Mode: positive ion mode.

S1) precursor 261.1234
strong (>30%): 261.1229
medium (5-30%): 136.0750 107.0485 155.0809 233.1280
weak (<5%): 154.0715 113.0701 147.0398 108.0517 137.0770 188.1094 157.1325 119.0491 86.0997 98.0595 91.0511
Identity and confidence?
Tentative: cyclo(tyrosyl-prolyl) (C14H16N2O3, [M+H]+), O=C1C(Cc2ccc(O)cc2)N=C(O)C2CCCN12, or a close isomer. (Carboxylic acids and derivatives). Observed at 1.4 min.
Assigned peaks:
  m/z 91.0511 C2H7N2O2+ (C12H10O lost)
  m/z 98.0595 C5H8NO+ (C9H9NO2 lost)
  m/z 107.0485 C7H7O+ (C7H10N2O2 lost)
  m/z 113.0701 C5H9N2O+ (C9H8O2 lost)
  m/z 119.0491 C8H7O+ (C6H10N2O2 lost)
  m/z 136.0750 C8H10NO+ (C6H7NO2 lost)
  m/z 155.0809 C7H11N2O2+ (C7H6O lost)
  m/z 233.1280 C13H17N2O2+ (CO lost)
  m/z 261.1229 C14H17N2O3+ (precursor)

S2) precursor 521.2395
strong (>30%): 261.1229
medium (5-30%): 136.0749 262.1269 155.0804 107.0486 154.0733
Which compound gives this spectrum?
Ion formula C28H33N4O6+; adduct and structure open. Likely class: Carboxylic acids and derivatives. Observed at 1.5 min.
Assigned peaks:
  m/z 107.0486 C7H7O+
  m/z 136.0749 C8H10NO+
  m/z 155.0804 C7H11N2O2+
  m/z 261.1229 C14H17N2O3+

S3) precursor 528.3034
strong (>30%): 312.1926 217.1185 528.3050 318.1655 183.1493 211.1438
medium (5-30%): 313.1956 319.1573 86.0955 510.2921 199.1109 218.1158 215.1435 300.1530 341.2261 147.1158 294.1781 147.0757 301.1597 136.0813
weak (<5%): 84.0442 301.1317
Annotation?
Ion C24H42N5O8+, likely [M+H]+ of C24H41N5O8; structure open. Likely class: Polypeptides. Observed at 1.6 min.
Chance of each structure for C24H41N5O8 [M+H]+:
  CC(C)CC(NC(=O)C1CCCN1)C(=O)NC(C(=O)N1CCCC1C(=O)NC(C(=O)O)C(C)O)C(C)O (in silico) (13%)
  CCC(C)C(NC(=O)C1CCCN1)C(=O)NC(C(=O)N1CCCC1C(=O)NC(C(=O)O)C(C)O)C(C)O (in silico) (5%)
  none of these (82%)
Assigned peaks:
  m/z 84.0442 C4H6NO+
  m/z 86.0955 C5H12N+
  m/z 147.0757 C5H11N2O3+
  m/z 147.1158 C11H15+
  m/z 183.1493 C10H19N2O+
  m/z 199.1109 C14H15O+
  m/z 211.1438 C11H19N2O2+
  m/z 215.1435 C15H19O+
  m/z 217.1185 C9H17N2O4+
  m/z 300.1530 C13H22N3O5+
  m/z 301.1597 C10H25N2O8+
  m/z 318.1655 C13H24N3O6+
  m/z 319.1573 C21H21NO2+•
  m/z 341.2261 C14H33N2O7+ (C10H9N3O lost)
  m/z 510.2921 C24H40N5O7+ (H2O lost)
  m/z 528.3050 C24H42N5O8+ (precursor)

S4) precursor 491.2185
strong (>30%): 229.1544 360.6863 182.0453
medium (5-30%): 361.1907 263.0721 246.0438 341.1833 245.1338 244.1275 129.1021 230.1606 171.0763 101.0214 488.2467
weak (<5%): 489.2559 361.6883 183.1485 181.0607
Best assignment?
Ion C20H35N4O8S+, likely [M+H]+ of C20H34N4O8S; structure open. Likely class: Polypeptides. Observed at 1.3 min.
Assigned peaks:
  m/z 129.1021 C6H13N2O+
  m/z 171.0763 C7H11N2O3+
  m/z 181.0607 C8H9N2O3+
  m/z 182.0453 C8H8NO4+
  m/z 183.1485 C10H19N2O+
  m/z 229.1544 C11H21N2O3+
  m/z 244.1275 C10H18N3O4+
  m/z 245.1338 C16H21S+
  m/z 246.0438 C9H12NO5S+
  m/z 263.0721 C14H15O3S+
  m/z 361.1907 C15H29N4O4S+ (C5H6O4 lost)

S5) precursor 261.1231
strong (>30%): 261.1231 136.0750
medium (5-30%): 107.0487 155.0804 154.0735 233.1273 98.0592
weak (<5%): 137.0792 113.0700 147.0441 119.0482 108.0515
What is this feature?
[M+H]+ of C14H16N2O3. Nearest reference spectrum cyclo(tyrosyl-prolyl), O=C1C(Cc2ccc(O)cc2)N=C(O)C2CCCN12; the fit is partial, so an isomer is as likely. Belongs to Organic acids and derivatives / Carboxylic acids and derivatives. Observed at 1.5 min.
Assigned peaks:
  m/z 98.0592 C5H8NO+ (C9H9NO2 lost)
  m/z 107.0487 C7H7O+ (C7H10N2O2 lost)
  m/z 113.0700 C5H9N2O+ (C9H8O2 lost)
  m/z 119.0482 C8H7O+ (C6H10N2O2 lost)
  m/z 136.0750 C8H10NO+ (C6H7NO2 lost)
  m/z 147.0441 C9H7O2+ (C5H10N2O lost)
  m/z 154.0735 C7H10N2O2+•
  m/z 155.0804 C7H11N2O2+ (C7H6O lost)
  m/z 233.1273 C13H17N2O2+ (CO lost)
  m/z 261.1231 C14H17N2O3+ (precursor)

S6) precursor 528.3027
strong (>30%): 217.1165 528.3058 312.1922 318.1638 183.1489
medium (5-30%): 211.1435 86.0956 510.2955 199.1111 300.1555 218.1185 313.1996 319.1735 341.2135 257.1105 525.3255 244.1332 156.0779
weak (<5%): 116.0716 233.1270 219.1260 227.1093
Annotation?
Ion C24H42N5O8+, likely [M+H]+ of C24H41N5O8; structure open. Likely class: Polypeptides. Observed at 1.6 min.
Chance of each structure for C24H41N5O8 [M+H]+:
  CC(C)CC(NC(=O)C1CCCN1)C(=O)NC(C(=O)N1CCCC1C(=O)NC(C(=O)O)C(C)O)C(C)O (in silico) (13%)
  CCC(C)C(NC(=O)C1CCCN1)C(=O)NC(C(=O)N1CCCC1C(=O)NC(C(=O)O)C(C)O)C(C)O (in silico) (5%)
  none of these (82%)
Assigned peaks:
  m/z 86.0956 C5H12N+
  m/z 183.1489 C10H19N2O+
  m/z 199.1111 C14H15O+
  m/z 211.1435 C11H19N2O2+
  m/z 233.1270 C13H17N2O2+
  m/z 244.1332 C15H18NO2+
  m/z 300.1555 C13H22N3O5+
  m/z 313.1996 C17H29O5+
  m/z 318.1638 C13H24N3O6+
  m/z 341.2135 C15H33O8+ (C9H9N5 lost)
  m/z 528.3058 C24H42N5O8+ (precursor)

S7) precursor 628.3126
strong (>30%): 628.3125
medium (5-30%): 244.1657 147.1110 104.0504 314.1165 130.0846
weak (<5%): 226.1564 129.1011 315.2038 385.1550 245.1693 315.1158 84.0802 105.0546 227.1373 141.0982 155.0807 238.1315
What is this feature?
Ion C27H46N7O8S+, likely [M+H]+ of C27H45N7O8S; structure open. Likely class: Polypeptides. Observed at 1.4 min.
Chance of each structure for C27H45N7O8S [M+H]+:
  CSCCC(NC(=O)C(C)NC(=O)C1CCC(=O)N1)C(=O)NC(C)C(=O)N1CCCC1C(=O)NC(CCCCN)C(=O)O (in silico) (20%)
  none of these (80%)
Assigned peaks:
  m/z 84.0802 C5H10N+
  m/z 104.0504 C7H6N+
  m/z 129.1011 C6H13N2O+
  m/z 155.0807 C7H11N2O2+
  m/z 227.1373 C11H19N2O3+
  m/z 244.1657 C11H22N3O3+
  m/z 385.1550 C16H25N4O5S+
  m/z 628.3125 C27H46N7O8S+ (precursor)

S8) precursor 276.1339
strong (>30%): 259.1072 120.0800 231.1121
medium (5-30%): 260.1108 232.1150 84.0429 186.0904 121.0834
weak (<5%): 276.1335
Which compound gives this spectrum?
Ion formula C14H18N3O3+; adduct and structure open. Likely class: Carboxylic acids and derivatives. Observed at 1.2 min.
Chance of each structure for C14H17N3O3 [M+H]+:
  Cyclo(S-Phe-S-Gln), NC(=O)CCC1NC(=O)C(Cc2ccccc2)NC1=O (30%)
  none of these (70%)
Assigned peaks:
  m/z 120.0800 C8H10N+ (C6H8N2O3 lost)
  m/z 186.0904 C12H12NO+ (C2H6N2O2 lost)
  m/z 231.1121 C13H15N2O2+ (CH3NO lost)
  m/z 259.1072 C14H15N2O3+ (NH3 lost)
  m/z 276.1335 C14H18N3O3+ (precursor)

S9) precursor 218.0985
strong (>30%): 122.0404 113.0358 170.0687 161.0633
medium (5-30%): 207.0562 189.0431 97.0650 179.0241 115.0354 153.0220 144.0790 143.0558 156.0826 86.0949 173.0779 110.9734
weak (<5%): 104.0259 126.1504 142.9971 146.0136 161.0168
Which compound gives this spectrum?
Not annotated. Observed at 1.7 min.

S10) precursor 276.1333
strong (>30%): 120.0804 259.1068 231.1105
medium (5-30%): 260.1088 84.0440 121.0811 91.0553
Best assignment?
Ion formula C14H18N3O3+; adduct and structure open. Likely class: Carboxylic acids and derivatives. Observed at 1.2 min.
Assigned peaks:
  m/z 84.0440 C4H6NO+ (C10H12N2O2 lost)
  m/z 120.0804 C8H10N+ (C6H8N2O3 lost)
  m/z 231.1105 C13H15N2O2+ (CH3NO lost)
  m/z 259.1068 C14H15N2O3+ (NH3 lost)

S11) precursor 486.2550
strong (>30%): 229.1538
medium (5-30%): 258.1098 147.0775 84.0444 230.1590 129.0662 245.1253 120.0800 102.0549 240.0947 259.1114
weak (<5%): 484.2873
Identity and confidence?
Ion C21H36N5O8+, likely [M+H]+ of C21H35N5O8; structure open. Observed at 1.3 min.
Assigned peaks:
  m/z 84.0444 C4H6NO+
  m/z 102.0549 C4H8NO2+
  m/z 120.0800 C8H10N+
  m/z 129.0662 C5H9N2O2+
  m/z 147.0775 C8H9N3+•
  m/z 229.1538 C11H21N2O3+

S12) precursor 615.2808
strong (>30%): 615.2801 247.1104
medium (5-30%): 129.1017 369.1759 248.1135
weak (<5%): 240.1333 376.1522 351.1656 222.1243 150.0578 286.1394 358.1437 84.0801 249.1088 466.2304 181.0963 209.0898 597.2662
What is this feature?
Ion C26H43N6O9S+, likely [M+H]+ of C26H42N6O9S; structure open. Likely class: Polypeptides. Observed at 1.4 min.
Chance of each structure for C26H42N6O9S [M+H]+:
  CSCCC(NC(=O)C1CCCN1C(=O)C(CCC(=O)O)NC(=O)C(CCCCN)NC(=O)C1CCC(=O)N1)C(=O)O (in silico) (23%)
  none of these (77%)
Assigned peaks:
  m/z 84.0801 C5H10N+
  m/z 129.1017 C6H13N2O+
  m/z 150.0578 C5H12NO2S+
  m/z 181.0963 C9H13N2O2+
  m/z 240.1333 C11H18N3O3+
  m/z 286.1394 C12H20N3O5+
  m/z 369.1759 C16H25N4O6+
  m/z 597.2662 C26H41N6O8S+ (H2O lost)
  m/z 615.2801 C26H43N6O9S+ (precursor)

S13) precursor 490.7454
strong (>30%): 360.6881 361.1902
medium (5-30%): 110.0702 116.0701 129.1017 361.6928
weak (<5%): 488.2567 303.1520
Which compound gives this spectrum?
Unknown. Observed at 1.5 min.

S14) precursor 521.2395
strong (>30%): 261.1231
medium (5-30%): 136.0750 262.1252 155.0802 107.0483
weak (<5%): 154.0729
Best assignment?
Ion formula C28H33N4O6+; adduct and structure open. Likely class: Carboxylic acids and derivatives. Observed at 1.5 min.
Assigned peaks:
  m/z 107.0483 C7H7O+
  m/z 136.0750 C8H10NO+
  m/z 155.0802 C7H11N2O2+
  m/z 261.1231 C14H17N2O3+

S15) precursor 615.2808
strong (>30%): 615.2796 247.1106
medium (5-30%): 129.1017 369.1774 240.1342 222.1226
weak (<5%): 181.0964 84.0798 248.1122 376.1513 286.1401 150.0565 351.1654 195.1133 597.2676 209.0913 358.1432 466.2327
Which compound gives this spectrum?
Ion C26H43N6O9S+, likely [M+H]+ of C26H42N6O9S; structure open. Likely class: Polypeptides. Observed at 1.4 min.
Chance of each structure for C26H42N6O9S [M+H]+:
  CSCCC(NC(=O)C1CCCN1C(=O)C(CCC(=O)O)NC(=O)C(CCCCN)NC(=O)C1CCC(=O)N1)C(=O)O (in silico) (23%)
  none of these (77%)
Assigned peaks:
  m/z 84.0798 C5H10N+
  m/z 129.1017 C6H13N2O+
  m/z 181.0964 C9H13N2O2+
  m/z 195.1133 C10H15N2O2+
  m/z 209.0913 C10H13N2O3+
  m/z 222.1226 C11H16N3O2+
  m/z 240.1342 C11H18N3O3+
  m/z 597.2676 C26H41N6O8S+ (H2O lost)
  m/z 615.2796 C26H43N6O9S+ (precursor)

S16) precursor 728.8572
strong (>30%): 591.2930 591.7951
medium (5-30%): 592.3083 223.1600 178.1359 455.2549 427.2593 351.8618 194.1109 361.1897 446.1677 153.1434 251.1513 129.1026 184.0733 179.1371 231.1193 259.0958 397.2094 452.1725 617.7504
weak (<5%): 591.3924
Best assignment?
No annotation. Observed at 1.2 min.

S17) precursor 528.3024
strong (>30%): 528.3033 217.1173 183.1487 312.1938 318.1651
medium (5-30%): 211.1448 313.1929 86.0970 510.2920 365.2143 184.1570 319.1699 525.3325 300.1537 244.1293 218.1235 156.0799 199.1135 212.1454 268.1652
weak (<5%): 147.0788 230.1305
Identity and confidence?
Ion C24H42N5O8+, likely [M+H]+ of C24H41N5O8; structure open. Likely class: Polypeptides. Observed at 1.6 min.
Chance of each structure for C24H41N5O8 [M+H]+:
  CC(C)CC(NC(=O)C1CCCN1)C(=O)NC(C(=O)N1CCCC1C(=O)NC(C(=O)O)C(C)O)C(C)O (in silico) (13%)
  CCC(C)C(NC(=O)C1CCCN1)C(=O)NC(C(=O)N1CCCC1C(=O)NC(C(=O)O)C(C)O)C(C)O (in silico) (5%)
  none of these (82%)
Assigned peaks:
  m/z 86.0970 C5H12N+
  m/z 156.0799 C11H10N+
  m/z 183.1487 C10H19N2O+
  m/z 211.1448 C11H19N2O2+
  m/z 217.1173 C9H17N2O4+
  m/z 244.1293 C10H18N3O4+
  m/z 268.1652 C13H22N3O3+
  m/z 300.1537 C13H22N3O5+
  m/z 312.1938 C17H28O5+•
  m/z 318.1651 C13H24N3O6+
  m/z 365.2143 C17H33O8+ (C7H9N5 lost)
  m/z 510.2920 C24H40N5O7+ (H2O lost)
  m/z 528.3033 C24H42N5O8+ (precursor)

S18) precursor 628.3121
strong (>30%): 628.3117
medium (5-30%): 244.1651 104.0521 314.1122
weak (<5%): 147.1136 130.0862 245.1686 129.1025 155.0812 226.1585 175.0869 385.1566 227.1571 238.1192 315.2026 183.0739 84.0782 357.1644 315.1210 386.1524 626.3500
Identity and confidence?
Ion C27H46N7O8S+, likely [M+H]+ of C27H45N7O8S; structure open. Likely class: Polypeptides. Observed at 1.4 min.
Chance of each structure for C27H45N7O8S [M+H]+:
  CSCCC(NC(=O)C(C)NC(=O)C1CCC(=O)N1)C(=O)NC(C)C(=O)N1CCCC1C(=O)NC(CCCCN)C(=O)O (in silico) (20%)
  none of these (80%)
Assigned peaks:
  m/z 104.0521 C4H10NS+
  m/z 129.1025 C6H13N2O+
  m/z 130.0862 C6H12NO2+
  m/z 147.1136 C6H15N2O2+
  m/z 155.0812 C7H11N2O2+
  m/z 175.0869 C10H11N2O+
  m/z 226.1585 C16H20N+
  m/z 227.1571 C12H23N2S+
  m/z 244.1651 C11H22N3O3+
  m/z 315.2026 C14H27N4O4+
  m/z 385.1566 C17H25N2O8+
  m/z 386.1524 C16H24N3O8+
  m/z 628.3117 C27H46N7O8S+ (precursor)

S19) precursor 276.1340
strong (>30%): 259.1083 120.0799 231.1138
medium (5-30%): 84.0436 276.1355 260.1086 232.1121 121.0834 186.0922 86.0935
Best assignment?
Ion formula C14H18N3O3+; adduct and structure open. Likely class: Carboxylic acids and derivatives. Observed at 1.2 min.
Assigned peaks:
  m/z 84.0436 C4H6NO+ (C10H12N2O2 lost)
  m/z 120.0799 C8H10N+ (C6H8N2O3 lost)
  m/z 186.0922 C12H12NO+ (C2H6N2O2 lost)
  m/z 231.1138 C13H15N2O2+ (CH3NO lost)
  m/z 259.1083 C14H15N2O3+ (NH3 lost)
  m/z 276.1355 C14H18N3O3+ (precursor)

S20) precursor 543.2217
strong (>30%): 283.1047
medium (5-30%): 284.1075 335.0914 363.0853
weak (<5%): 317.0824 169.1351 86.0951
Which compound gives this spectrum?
Ion formula C28H32N4NaO6+; adduct and structure open. Likely class: Carboxylic acids and derivatives. Observed at 1.5 min.
Assigned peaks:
  m/z 86.0951 C5H12N+

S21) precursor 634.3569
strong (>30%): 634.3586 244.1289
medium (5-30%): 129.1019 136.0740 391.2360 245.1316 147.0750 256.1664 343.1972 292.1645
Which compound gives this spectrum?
Ion C30H48N7O8+, likely [M+H]+ of C30H47N7O8; structure open. Likely class: Carboxylic acids and derivatives. Observed at 1.6 min.
Chance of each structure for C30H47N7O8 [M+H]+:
  CC(C)C(NC(=O)C(CCCCN)NC(=O)C(N)Cc1ccc(O)cc1)C(=O)N1CCCC1C(=O)NC(CCC(N)=O)C(=O)O (in silico) (21%)
  CC(C)C(NC(=O)C(Cc1ccc(O)cc1)NC(=O)C(N)CCCCN)C(=O)N1CCCC1C(=O)NC(CCC(N)=O)C(=O)O (in silico) (4%)
  none of these (75%)
Assigned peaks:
  m/z 129.1019 C6H13N2O+
  m/z 136.0740 C6H8N4+•
  m/z 292.1645 C15H22N3O3+
  m/z 343.1972 C15H27N4O5+
  m/z 391.2360 C25H31N2O2+
  m/z 634.3586 C30H48N7O8+ (precursor)

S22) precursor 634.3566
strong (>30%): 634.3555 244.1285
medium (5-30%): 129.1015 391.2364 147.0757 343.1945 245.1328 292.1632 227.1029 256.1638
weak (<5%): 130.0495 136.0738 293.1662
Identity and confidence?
Ion C30H48N7O8+, likely [M+H]+ of C30H47N7O8; structure open. Likely class: Carboxylic acids and derivatives. Observed at 1.6 min.
Chance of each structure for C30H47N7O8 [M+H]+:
  CC(C)C(NC(=O)C(CCCCN)NC(=O)C(N)Cc1ccc(O)cc1)C(=O)N1CCCC1C(=O)NC(CCC(N)=O)C(=O)O (in silico) (21%)
  CC(C)C(NC(=O)C(Cc1ccc(O)cc1)NC(=O)C(N)CCCCN)C(=O)N1CCCC1C(=O)NC(CCC(N)=O)C(=O)O (in silico) (4%)
  none of these (75%)
Assigned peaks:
  m/z 129.1015 C6H13N2O+
  m/z 130.0495 C5H8NO3+
  m/z 147.0757 C5H11N2O3+
  m/z 256.1638 C12H22N3O3+
  m/z 391.2364 C25H31N2O2+
  m/z 634.3555 C30H48N7O8+ (precursor)

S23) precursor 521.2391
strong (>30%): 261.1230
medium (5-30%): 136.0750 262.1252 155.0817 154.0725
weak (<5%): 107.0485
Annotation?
Ion formula C28H33N4O6+; adduct and structure open. Likely class: Carboxylic acids and derivatives. Observed at 1.5 min.
Assigned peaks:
  m/z 107.0485 C7H7O+
  m/z 136.0750 C8H10NO+
  m/z 155.0817 C7H11N2O2+
  m/z 261.1230 C14H17N2O3+

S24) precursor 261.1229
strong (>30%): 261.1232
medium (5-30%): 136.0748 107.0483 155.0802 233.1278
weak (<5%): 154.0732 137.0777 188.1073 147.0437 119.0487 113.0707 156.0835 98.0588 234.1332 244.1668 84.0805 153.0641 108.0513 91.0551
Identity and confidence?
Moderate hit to cyclo(tyrosyl-prolyl), c1cc(CC2N=C(O)C3CCCN3C2=O)ccc1O; C14H16N2O3 as [M+H]+. The formula is firmer than the structure. Belongs to Organic acids and derivatives / Carboxylic acids and derivatives. Observed at 1.4 min.
Assigned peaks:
  m/z 91.0551 C7H7+ (C7H10N2O3 lost)
  m/z 98.0588 C5H8NO+ (C9H9NO2 lost)
  m/z 107.0483 C7H7O+ (C7H10N2O2 lost)
  m/z 113.0707 C5H9N2O+ (C9H8O2 lost)
  m/z 119.0487 C8H7O+ (C6H10N2O2 lost)
  m/z 136.0748 C8H10NO+ (C6H7NO2 lost)
  m/z 147.0437 C9H7O2+ (C5H10N2O lost)
  m/z 154.0732 C7H10N2O2+•
  m/z 155.0802 C7H11N2O2+ (C7H6O lost)
  m/z 188.1073 C12H14NO+ (C2H3NO2 lost)
  m/z 233.1278 C13H17N2O2+ (CO lost)
  m/z 261.1232 C14H17N2O3+ (precursor)

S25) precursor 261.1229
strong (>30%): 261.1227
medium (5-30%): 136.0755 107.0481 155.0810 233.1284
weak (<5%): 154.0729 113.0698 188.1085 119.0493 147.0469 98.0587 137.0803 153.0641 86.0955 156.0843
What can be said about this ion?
Tentative: cyclo(tyrosyl-prolyl) (C14H16N2O3, [M+H]+), O=C1C(Cc2ccc(O)cc2)N=C(O)C2CCCN12, or a close isomer. Class: Organic acids and derivatives / Carboxylic acids and derivatives. Observed at 1.4 min.
Assigned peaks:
  m/z 98.0587 C5H8NO+ (C9H9NO2 lost)
  m/z 107.0481 C7H7O+ (C7H10N2O2 lost)
  m/z 113.0698 C5H9N2O+ (C9H8O2 lost)
  m/z 119.0493 C8H7O+ (C6H10N2O2 lost)
  m/z 136.0755 C8H10NO+ (C6H7NO2 lost)
  m/z 154.0729 C7H10N2O2+•
  m/z 155.0810 C7H11N2O2+ (C7H6O lost)
  m/z 233.1284 C13H17N2O2+ (CO lost)
  m/z 261.1227 C14H17N2O3+ (precursor)

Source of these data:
Species named by the depositors: Homo sapiens
Instrument: maXis
Study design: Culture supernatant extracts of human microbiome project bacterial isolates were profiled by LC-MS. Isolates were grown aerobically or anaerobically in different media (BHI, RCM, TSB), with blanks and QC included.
Sample: setting: anaerobic; strain: Peptostreptococcus sp. CC14N; extract: SPE, 100% methanol elution; medium: tryptic soy broth; method: C18 reverse phase, positive ESI, maXis Impact HD; material: culture supernatant
Study: HMP cultures full set
Repository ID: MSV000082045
